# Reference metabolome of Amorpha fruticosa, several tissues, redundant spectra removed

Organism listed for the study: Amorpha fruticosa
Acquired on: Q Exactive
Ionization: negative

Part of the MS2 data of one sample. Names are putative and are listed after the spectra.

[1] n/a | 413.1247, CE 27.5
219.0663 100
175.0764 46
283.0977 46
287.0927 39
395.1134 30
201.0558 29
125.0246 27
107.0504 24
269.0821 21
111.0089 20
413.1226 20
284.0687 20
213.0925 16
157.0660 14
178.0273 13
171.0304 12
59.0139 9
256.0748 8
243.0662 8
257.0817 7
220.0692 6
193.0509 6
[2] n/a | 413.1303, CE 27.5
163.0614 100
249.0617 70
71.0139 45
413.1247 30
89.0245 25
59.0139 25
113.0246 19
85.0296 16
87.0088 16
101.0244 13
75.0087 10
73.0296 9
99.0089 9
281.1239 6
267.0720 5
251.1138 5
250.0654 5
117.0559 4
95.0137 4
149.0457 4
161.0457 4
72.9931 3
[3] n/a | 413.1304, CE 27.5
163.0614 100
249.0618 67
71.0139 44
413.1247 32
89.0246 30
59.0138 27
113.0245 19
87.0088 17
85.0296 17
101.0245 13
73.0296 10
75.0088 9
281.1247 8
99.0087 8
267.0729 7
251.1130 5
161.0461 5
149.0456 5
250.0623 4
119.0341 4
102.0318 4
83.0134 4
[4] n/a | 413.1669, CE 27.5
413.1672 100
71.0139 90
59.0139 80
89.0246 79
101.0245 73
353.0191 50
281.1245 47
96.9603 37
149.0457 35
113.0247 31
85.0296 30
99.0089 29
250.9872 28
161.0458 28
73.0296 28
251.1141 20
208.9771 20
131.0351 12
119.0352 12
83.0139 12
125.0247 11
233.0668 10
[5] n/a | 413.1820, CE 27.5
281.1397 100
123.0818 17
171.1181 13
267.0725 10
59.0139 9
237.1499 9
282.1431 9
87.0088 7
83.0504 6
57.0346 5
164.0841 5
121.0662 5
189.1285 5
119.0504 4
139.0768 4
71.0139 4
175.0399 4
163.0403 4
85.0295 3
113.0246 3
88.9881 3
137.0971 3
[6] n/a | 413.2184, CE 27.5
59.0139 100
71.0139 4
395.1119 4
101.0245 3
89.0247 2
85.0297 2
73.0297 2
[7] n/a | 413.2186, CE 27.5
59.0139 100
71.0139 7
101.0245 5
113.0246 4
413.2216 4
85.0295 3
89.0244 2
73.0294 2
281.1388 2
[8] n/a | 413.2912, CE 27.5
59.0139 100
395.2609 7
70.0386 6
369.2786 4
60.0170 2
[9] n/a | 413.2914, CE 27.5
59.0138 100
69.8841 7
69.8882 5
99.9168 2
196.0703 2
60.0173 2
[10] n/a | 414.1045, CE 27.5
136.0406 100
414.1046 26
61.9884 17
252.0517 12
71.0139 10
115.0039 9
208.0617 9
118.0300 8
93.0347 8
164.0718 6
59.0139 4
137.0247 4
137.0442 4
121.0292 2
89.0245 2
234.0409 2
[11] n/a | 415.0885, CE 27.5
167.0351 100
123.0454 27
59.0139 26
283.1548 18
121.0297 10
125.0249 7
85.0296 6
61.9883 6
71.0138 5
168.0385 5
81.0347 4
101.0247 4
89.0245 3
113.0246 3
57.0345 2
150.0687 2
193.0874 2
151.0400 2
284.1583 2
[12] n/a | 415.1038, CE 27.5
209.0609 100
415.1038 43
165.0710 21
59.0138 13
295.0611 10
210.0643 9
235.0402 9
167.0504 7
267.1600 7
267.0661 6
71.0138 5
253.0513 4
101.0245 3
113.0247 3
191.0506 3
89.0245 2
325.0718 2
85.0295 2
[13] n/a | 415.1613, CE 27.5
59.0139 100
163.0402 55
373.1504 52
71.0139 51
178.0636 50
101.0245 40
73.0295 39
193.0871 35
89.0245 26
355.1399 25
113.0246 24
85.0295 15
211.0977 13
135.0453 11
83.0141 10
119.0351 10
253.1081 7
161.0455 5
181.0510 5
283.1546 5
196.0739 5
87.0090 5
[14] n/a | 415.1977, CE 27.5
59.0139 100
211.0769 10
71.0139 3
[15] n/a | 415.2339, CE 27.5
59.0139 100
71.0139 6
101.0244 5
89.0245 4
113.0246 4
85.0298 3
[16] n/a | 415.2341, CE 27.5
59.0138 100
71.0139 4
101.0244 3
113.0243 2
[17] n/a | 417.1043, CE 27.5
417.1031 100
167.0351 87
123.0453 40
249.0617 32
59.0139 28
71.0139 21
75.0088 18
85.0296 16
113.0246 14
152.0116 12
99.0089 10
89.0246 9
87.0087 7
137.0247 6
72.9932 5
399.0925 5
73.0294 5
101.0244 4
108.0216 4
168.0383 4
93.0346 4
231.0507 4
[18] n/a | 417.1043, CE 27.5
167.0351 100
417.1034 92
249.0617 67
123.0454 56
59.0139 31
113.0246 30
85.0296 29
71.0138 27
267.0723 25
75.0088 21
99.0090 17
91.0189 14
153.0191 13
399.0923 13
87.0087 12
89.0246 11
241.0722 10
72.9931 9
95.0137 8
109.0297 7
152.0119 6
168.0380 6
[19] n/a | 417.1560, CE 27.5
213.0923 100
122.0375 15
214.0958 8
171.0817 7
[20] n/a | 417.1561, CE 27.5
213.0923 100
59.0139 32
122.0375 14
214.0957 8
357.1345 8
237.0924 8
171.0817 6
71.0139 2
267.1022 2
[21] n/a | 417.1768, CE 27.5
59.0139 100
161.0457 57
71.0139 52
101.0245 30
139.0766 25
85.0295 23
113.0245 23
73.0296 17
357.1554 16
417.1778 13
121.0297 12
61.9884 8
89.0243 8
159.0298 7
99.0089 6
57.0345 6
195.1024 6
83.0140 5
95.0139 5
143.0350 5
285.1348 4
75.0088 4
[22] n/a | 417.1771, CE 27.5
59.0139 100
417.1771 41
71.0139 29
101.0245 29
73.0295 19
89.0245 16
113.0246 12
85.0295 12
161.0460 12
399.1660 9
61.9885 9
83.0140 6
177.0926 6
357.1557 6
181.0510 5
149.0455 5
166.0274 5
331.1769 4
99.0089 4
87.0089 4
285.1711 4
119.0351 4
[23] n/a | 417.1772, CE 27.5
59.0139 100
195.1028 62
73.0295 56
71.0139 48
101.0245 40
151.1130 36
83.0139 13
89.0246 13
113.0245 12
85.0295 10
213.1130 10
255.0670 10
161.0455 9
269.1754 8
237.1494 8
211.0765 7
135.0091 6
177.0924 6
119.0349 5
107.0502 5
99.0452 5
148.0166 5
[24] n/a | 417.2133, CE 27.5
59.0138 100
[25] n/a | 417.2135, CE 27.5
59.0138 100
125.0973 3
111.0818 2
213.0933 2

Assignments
1 (413.1247): Likely formula C22H22O8 ([M-H]-, ion C22H21O8-). (p = 0.97).
Fragment ions: 413.1226: precursor | 395.1134: C22H19O7- loss of H2O | 287.0927: C16H15O5- | 284.0687: C16H12O5-• | 283.0977: C17H15O4- | 269.0821: C16H13O4- | 257.0817: C15H13O4- | 243.0662: C14H11O4- | 219.0663: C12H11O4- | 213.0925: C14H13O2- | 201.0558: C12H9O3- | 193.0509: C10H9O4- | 178.0273: C9H6O4-• | 175.0764: C11H11O2- | 171.0304: C7H7O5- | 157.0660: C11H9O- | 125.0246: C6H5O3- | 111.0089: C5H3O3- | 107.0504: C7H7O- | 59.0139: C2H3O2-
2 (413.1303): Ion formula C15H25O13-; adduct and structure open. (p = 1.00).
Fragment ions: 281.1239: C11H21O8- | 267.0720: C9H15O9- | 251.1138: C10H19O7- | 249.0617: C9H13O8- | 163.0614: C6H11O5- | 149.0457: C5H9O5- | 117.0559: C5H9O3- | 113.0246: C5H5O3- | 101.0244: C4H5O3- | 99.0089: C4H3O3- | 95.0137: C5H3O2- | 89.0245: C3H5O3- | 87.0088: C3H3O3- | 85.0296: C4H5O2- | 75.0087: C2H3O3- | 73.0296: C3H5O2- | 71.0139: C3H3O2- | 59.0139: C2H3O2-
3 (413.1304): Ion formula C15H25O13-; adduct and structure open. (p = 1.00).
Fragment ions: 281.1247: C11H21O8- | 267.0729: C9H15O9- | 251.1130: C10H19O7- | 249.0618: C9H13O8- | 163.0614: C6H11O5- | 161.0461: C6H9O5- | 149.0456: C5H9O5- | 113.0245: C5H5O3- | 101.0245: C4H5O3- | 99.0087: C4H3O3- | 89.0246: C3H5O3- | 87.0088: C3H3O3- | 85.0296: C4H5O2- | 75.0088: C2H3O3- | 73.0296: C3H5O2- | 71.0139: C3H3O2- | 59.0138: C2H3O2-
4 (413.1669): Likely formula C16H30O12 ([M-H]-, ion C16H29O12-).
Fragment ions: 413.1672: precursor | 281.1245: C11H21O8- | 251.1141: C10H19O7- | 233.0668: C9H13O7- | 161.0458: C6H9O5- | 149.0457: C5H9O5- | 131.0351: C5H7O4- | 125.0247: C6H5O3- | 119.0352: C4H7O4- | 113.0247: C5H5O3- | 101.0245: C4H5O3- | 99.0089: C4H3O3- | 89.0246: C3H5O3- | 85.0296: C4H5O2- | 83.0139: C4H3O2- | 73.0296: C3H5O2- | 71.0139: C3H3O2- | 59.0139: C2H3O2-
5 (413.1820): Likely formula C20H30O9 ([M-H]-, ion C20H29O9-). (p = 0.98).
Fragment ions: 281.1397: C15H21O5- | 267.0725: C9H15O9- | 237.1499: C14H21O3- | 189.1285: C13H17O- | 171.1181: C13H15- | 139.0768: C8H11O2- | 123.0818: C8H11O- | 121.0662: C8H9O- | 119.0504: C8H7O- | 87.0088: C3H3O3- | 83.0504: C5H7O- | 59.0139: C2H3O2- | 57.0346: C3H5O-
6 (413.2184): Ion formula C21H33O8-; adduct and structure open.
Fragment ions: 59.0139: C2H3O2-
7 (413.2186): Ion formula C21H33O8-; adduct and structure open. (p = 1.00).
Fragment ions: 413.2216: precursor | 101.0245: C4H5O3- | 71.0139: C3H3O2- | 59.0139: C2H3O2-
8 (413.2912): Likely formula C23H42O6 ([M-H]-, ion C23H41O6-). (p = 0.92).
Fragment ions: 59.0139: C2H3O2-
9 (413.2914): Ion formula C23H41O6-; adduct and structure open. (p = 0.98).
Fragment ions: 59.0138: C2H3O2-
10 (414.1045): Ion formula C17H20NO11-; adduct and structure open. Class: Carboxylic acids and derivatives.
Fragment ions: 414.1046: precursor | 252.0517: C11H10NO6- | 208.0617: C10H10NO4- | 164.0718: C9H10NO2- | 137.0247: C7H5O3- | 136.0406: C7H6NO2- | 118.0300: C7H4NO- | 115.0039: C4H3O4- | 93.0347: C6H5O- | 71.0139: C3H3O2- | 59.0139: C2H3O2-
11 (415.0885): Likely formula C17H20O12 ([M-H]-, ion C17H19O12-). Class: Organooxygen compounds.
Candidates for C17H20O12 [M-H]-, with the chance of each: CC(=O)c1c(O)cc(OC2OC(COC(=O)CC(=O)O)C(O)C(O)C2O)cc1O (in silico) 0.09 | CC(=O)c1c(O)cc(O)cc1OC1OC(COC(=O)CC(=O)O)C(O)C(O)C1O (in silico) 0.03 | something else 0.88
Fragment ions: 167.0351: C8H7O4- | 125.0249: C6H5O3- | 123.0454: C7H7O2- | 121.0297: C7H5O2- | 85.0296: C4H5O2- | 81.0347: C5H5O- | 71.0138: C3H3O2- | 59.0139: C2H3O2-
12 (415.1038): Likely formula C21H20O9 ([M-H]-, ion C21H19O9-).
Fragment ions: 415.1038: precursor | 295.0611: C17H11O5- | 267.0661: C16H11O4- | 209.0609: C14H9O2- | 167.0504: C12H7O- | 165.0710: C13H9- | 71.0138: C3H3O2- | 59.0138: C2H3O2-
13 (415.1613): Ion formula C19H27O10-; adduct and structure open. (p = 1.00).
Fragment ions: 373.1504: C17H25O9- loss of C2H2O | 355.1399: C17H23O8- loss of C2H4O2 | 283.1546: C15H23O5- | 253.1081: C13H17O5- | 211.0977: C11H15O4- | 193.0871: C11H13O3- | 181.0510: C9H9O4- | 178.0636: C10H10O3-• | 163.0402: C9H7O3- | 161.0455: C6H9O5- | 135.0453: C8H7O2- | 119.0351: C4H7O4- | 113.0246: C5H5O3- | 101.0245: C4H5O3- | 89.0245: C3H5O3- | 87.0090: C3H3O3- | 85.0295: C4H5O2- | 83.0141: C4H3O2- | 73.0295: C3H5O2- | 71.0139: C3H3O2- | 59.0139: C2H3O2-
14 (415.1977): Ion formula C20H31O9-; adduct and structure open.
Fragment ions: 211.0769: C14H11O2- | 59.0139: C2H3O2-
15 (415.2339): Ion formula C21H35O8-; adduct and structure open. (p = 1.00).
Fragment ions: 101.0244: C4H5O3- | 71.0139: C3H3O2- | 59.0139: C2H3O2-
16 (415.2341): Ion formula C21H35O8-; adduct and structure open. (p = 1.00).
Fragment ions: 59.0138: C2H3O2-
17 (417.1043): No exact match. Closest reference: 6-(3-benzoyloxy-2-hydroxypropoxy)-3,4,5-trihydroxyoxane-2-carboxylic acid, O=C(OCC(O)COC1OC(C(=O)O)C(O)C(O)C1O)c1ccccc1 ([M-H]- 371.0984), shifted by +46.0055 (+CH2O2). Formula C17H22O12, [M-H]-. The scaffold is a hypothesis.
Fragment ions: 417.1031: precursor | 249.0617: C9H13O8- | 231.0507: C9H11O7- | 167.0351: C8H7O4- | 113.0246: C5H5O3- | 99.0089: C4H3O3- | 93.0346: C6H5O- | 89.0246: C3H5O3- | 87.0087: C3H3O3- | 85.0296: C4H5O2- | 75.0088: C2H3O3- | 73.0294: C3H5O2- | 72.9932: C2HO3- | 71.0139: C3H3O2- | 59.0139: C2H3O2-
18 (417.1043): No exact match. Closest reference: 6-(3-benzoyloxy-2-hydroxypropoxy)-3,4,5-trihydroxyoxane-2-carboxylic acid, O=C(OCC(O)COC1OC(C(=O)O)C(O)C(O)C1O)c1ccccc1 ([M-H]- 371.0984), shifted by +46.0055 (+CH2O2). So [M-H]- of C17H22O12. The scaffold is a hypothesis.
Fragment ions: 417.1034: precursor | 249.0617: C9H13O8- | 167.0351: C8H7O4- | 113.0246: C5H5O3- | 109.0297: C6H5O2- | 99.0090: C4H3O3- | 95.0137: C5H3O2- | 89.0246: C3H5O3- | 87.0087: C3H3O3- | 85.0296: C4H5O2- | 75.0088: C2H3O3- | 72.9931: C2HO3- | 71.0138: C3H3O2- | 59.0139: C2H3O2-
19 (417.1560): Likely formula C22H26O8 ([M-H]-, ion C22H25O8-).
Fragment ions: 213.0923: C14H13O2- | 171.0817: C12H11O- | 122.0375: C7H6O2-•
20 (417.1561): Likely formula C22H26O8 ([M-H]-, ion C22H25O8-). Class: Stilbenes. (p = 0.97).
Fragment ions: 357.1345: C20H21O6- loss of C2H4O2 | 237.0924: C16H13O2- | 213.0923: C14H13O2- | 171.0817: C12H11O- | 122.0375: C7H6O2-• | 59.0139: C2H3O2-
21 (417.1768): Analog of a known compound (CC1(C)C2CC=C(COC3OC(COC4OCC(O)(CO)C4O)C(O)C(O)C3O)C1C2); mass difference -28.0313, -C2H4. Ion C19H29O10-, neutral C19H30O10. The formula is firmer than the structure.
Fragment ions: 417.1778: precursor | 285.1348: C14H21O6- | 161.0457: C6H9O5- | 159.0298: C6H7O5- | 143.0350: C6H7O4- | 113.0245: C5H5O3- | 101.0245: C4H5O3- | 99.0089: C4H3O3- | 95.0139: C5H3O2- | 89.0243: C3H5O3- | 85.0295: C4H5O2- | 83.0140: C4H3O2- | 75.0088: C2H3O3- | 73.0296: C3H5O2- | 71.0139: C3H3O2- | 59.0139: C2H3O2- | 57.0345: C3H5O-
22 (417.1771): Ion formula C19H29O10-; adduct and structure open. (p = 1.00).
Fragment ions: 417.1771: precursor | 399.1660: C19H27O9- loss of H2O | 357.1557: C17H25O8- loss of C2H4O2 | 331.1769: C16H27O7- loss of C3H2O3 | 181.0510: C9H9O4- | 177.0926: C11H13O2- | 161.0460: C6H9O5- | 149.0455: C5H9O5- | 113.0246: C5H5O3- | 101.0245: C4H5O3- | 99.0089: C4H3O3- | 89.0245: C3H5O3- | 85.0295: C4H5O2- | 83.0140: C4H3O2- | 73.0295: C3H5O2- | 71.0139: C3H3O2- | 59.0139: C2H3O2-
23 (417.1772): Likely formula C19H30O10 ([M-H]-, ion C19H29O10-).
Fragment ions: 269.1754: C15H25O4- | 237.1494: C14H21O3- | 213.1130: C11H17O4- | 211.0765: C14H11O2- | 195.1028: C11H15O3- | 177.0924: C11H13O2- | 161.0455: C6H9O5- | 151.1130: C10H15O- | 119.0349: C4H7O4- | 113.0245: C5H5O3- | 107.0502: C7H7O- | 101.0245: C4H5O3- | 99.0452: C5H7O2- | 89.0246: C3H5O3- | 85.0295: C4H5O2- | 83.0139: C4H3O2- | 73.0295: C3H5O2- | 71.0139: C3H3O2- | 59.0139: C2H3O2-
24 (417.2133): Ion formula probably C20H33O9-. (p = 0.66).
Fragment ions: 59.0138: C2H3O2-
25 (417.2135): Ion formula probably C20H33O9-.
Fragment ions: 59.0138: C2H3O2-
